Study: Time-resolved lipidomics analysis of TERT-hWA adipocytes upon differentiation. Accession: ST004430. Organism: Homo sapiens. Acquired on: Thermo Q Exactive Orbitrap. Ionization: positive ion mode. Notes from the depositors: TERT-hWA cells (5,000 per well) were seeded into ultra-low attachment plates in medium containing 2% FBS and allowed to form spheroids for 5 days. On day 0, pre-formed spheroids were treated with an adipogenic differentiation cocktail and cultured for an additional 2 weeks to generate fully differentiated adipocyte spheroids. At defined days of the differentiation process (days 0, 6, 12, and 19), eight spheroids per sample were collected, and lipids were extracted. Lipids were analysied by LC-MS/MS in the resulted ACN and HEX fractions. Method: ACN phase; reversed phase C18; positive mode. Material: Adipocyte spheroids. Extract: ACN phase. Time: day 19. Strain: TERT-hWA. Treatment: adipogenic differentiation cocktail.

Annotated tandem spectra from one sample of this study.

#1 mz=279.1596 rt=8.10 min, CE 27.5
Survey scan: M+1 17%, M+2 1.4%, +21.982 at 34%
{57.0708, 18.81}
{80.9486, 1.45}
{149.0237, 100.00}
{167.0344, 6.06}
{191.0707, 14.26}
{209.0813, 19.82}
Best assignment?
C16H23O4+; most likely C16H22O4 as [M+H]+. No structure assigned. Class: Benzene and substituted derivatives. Confidence 0.96.
Peak formulas, by exact mass: 57.0708 C4H9+; 149.0237 C8H5O3+ loss of C8H18O; 167.0344 C8H7O4+ loss of C8H16; 191.0707 C11H11O3+ loss of C5H12O; 209.0813 C11H13O4+ loss of C5H10
Structure candidates for C16H22O4 [M+H]+, most likely first: 2-O-pentan-2-yl 1-O-propyl benzene-1,2-dicarboxylate, CCCOC(=O)c1ccccc1C(=O)OC(C)CCC 0.06; Dibutyl phthalate, CCCCOC(=O)c1ccccc1C(=O)OCCCC 0.04; Diisobutyl phthalate, CC(C)COC(=O)c1ccccc1C(=O)OCC(C)C 0.03; not listed 0.87

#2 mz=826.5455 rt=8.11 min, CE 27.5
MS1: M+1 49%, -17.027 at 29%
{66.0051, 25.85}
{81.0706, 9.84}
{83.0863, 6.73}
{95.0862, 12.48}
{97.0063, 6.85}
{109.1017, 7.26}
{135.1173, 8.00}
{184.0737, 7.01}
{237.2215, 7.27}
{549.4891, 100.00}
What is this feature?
[M+NH4]+ of PI 32:1, C41H77O13P (rule-based lipid annotation).
Peak formulas, by exact mass: 81.0706 C6H9+; 83.0863 C6H11+; 95.0862 C7H11+; 109.1017 C8H13+; 135.1173 C10H15+; 237.2215 C16H29O+; 549.4891 C35H65O4+

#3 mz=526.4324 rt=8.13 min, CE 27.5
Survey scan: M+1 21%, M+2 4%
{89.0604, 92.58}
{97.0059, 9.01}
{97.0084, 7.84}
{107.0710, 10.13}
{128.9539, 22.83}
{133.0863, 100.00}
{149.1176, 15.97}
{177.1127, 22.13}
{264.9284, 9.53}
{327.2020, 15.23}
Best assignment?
C27H60NO8+; most likely C27H56O8 as [M+NH4]+. No structure assigned. Confidence 0.91.
Peak formulas, by exact mass: 107.0710 C4H11O3+; 149.1176 C7H17O3+; 327.2020 C14H31O8+ loss of C13H29N
Structure candidates for C27H56O8 [M+NH4]+, most likely first: CCCCCCCCCCCCCOCCOCCOCCOCCOCCOCCOCCO 0.27; CC(C)CCCCCCCCCCOCCOCCOCCOCCOCCOCCOCCO 0.07; CCCCCCCCCCCC(C)OCCOCCOCCOCCOCCOCCOCCO (in silico) 0.04; not listed 0.62

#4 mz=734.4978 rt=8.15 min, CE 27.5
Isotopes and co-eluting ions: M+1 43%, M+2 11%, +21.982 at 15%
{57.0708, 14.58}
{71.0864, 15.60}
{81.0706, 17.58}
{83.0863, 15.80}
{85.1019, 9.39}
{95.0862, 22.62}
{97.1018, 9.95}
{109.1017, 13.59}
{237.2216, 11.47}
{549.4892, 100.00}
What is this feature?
[M+H]+ of PS 32:1, C38H72NO10P (rule-based lipid annotation).
Peak formulas, by exact mass: 57.0708 C4H9+; 71.0864 C5H11+; 81.0706 C6H9+; 83.0863 C6H11+; 85.1019 C6H13+; 95.0862 C7H11+; 97.1018 C7H13+; 109.1017 C8H13+; 237.2216 C16H29O+; 549.4892 C35H65O4+ loss of C3H8NO6P

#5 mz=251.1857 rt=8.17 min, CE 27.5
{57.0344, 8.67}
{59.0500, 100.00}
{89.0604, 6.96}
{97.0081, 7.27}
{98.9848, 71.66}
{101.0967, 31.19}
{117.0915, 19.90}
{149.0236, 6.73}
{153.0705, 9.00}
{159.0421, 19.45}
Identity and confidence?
C12H27O5+; most likely C12H26O5 as [M+H]+. No structure assigned. Confidence 0.98.
Peak formulas, by exact mass: 57.0344 C3H5O+ loss of C9H22O4; 59.0500 C3H7O+ loss of C9H20O4; 89.0604 C4H9O2+ loss of C8H18O3; 101.0967 C6H13O+ loss of C6H14O4; 117.0915 C6H13O2+ loss of C6H14O3
Structure candidates for C12H26O5 [M+H]+, most likely first: Tetrapropylene glycol, CC(O)COC(C)COC(C)COC(C)CO 0.31; 1-[2-[2-(2-hydroxypropoxy)propoxy]propoxy]propan-2-ol, CC(O)COCC(C)OCC(C)OCC(C)O 0.06; 3-[3-[3-(3-hydroxypropoxy)propoxy]propoxy]propan-1-ol, OCCCOCCCOCCCOCCCO 0.05; CC(O)COC(C)COCC(C)OCC(C)O 0.03; not listed 0.55

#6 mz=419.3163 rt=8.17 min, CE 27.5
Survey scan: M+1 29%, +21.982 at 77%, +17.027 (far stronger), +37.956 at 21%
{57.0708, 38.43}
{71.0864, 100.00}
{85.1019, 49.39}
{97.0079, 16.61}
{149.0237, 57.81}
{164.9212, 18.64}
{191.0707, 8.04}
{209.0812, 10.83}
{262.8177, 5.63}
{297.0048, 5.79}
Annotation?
Not annotated.

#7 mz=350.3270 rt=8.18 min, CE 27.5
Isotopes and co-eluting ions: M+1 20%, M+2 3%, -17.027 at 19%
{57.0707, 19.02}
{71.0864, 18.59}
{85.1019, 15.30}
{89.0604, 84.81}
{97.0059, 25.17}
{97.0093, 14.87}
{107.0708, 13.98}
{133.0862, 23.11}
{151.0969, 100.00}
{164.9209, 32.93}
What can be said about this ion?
C19H44NO4+; most likely C19H40O4 as [M+NH4]+. No structure assigned. Confidence 0.91.
Peak formulas, by exact mass: 57.0707 C4H9+; 71.0864 C5H11+; 85.1019 C6H13+; 107.0708 C4H11O3+; 151.0969 C6H15O4+ loss of C13H29N
Structure candidates for C19H40O4 [M+NH4]+, most likely first: 2-[2-(2-tridecoxyethoxy)ethoxy]ethanol, CCCCCCCCCCCCCOCCOCCOCCO 0.49; 2-[2-(2-tridecan-2-yloxyethoxy)ethoxy]ethanol, CCCCCCCCCCCC(C)OCCOCCOCCO 0.05; not listed 0.46

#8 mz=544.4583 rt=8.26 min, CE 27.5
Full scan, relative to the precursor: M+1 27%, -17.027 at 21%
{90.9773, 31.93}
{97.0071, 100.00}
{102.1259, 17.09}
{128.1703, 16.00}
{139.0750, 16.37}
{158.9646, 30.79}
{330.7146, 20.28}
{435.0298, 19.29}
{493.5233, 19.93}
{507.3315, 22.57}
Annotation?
Unknown.
